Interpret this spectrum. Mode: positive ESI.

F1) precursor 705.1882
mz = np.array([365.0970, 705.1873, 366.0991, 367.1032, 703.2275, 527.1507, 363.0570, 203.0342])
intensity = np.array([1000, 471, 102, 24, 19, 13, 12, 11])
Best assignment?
Precursor ion composition C29H37O20+; no structure assigned. It comes off at 17 s.

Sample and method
Organism: Amycolatopsis sp. AA4
Acquired on: impact HD
Extract: 50% methanol in water
Method: C18 reversed phase, positive ESI, Q-TOF (impact HD)
Time: 4 days
Genome: CP024894
Medium: ISP2 agar
Strain: AA4
Project: Amycolatopsis sp AA4 - small dataset
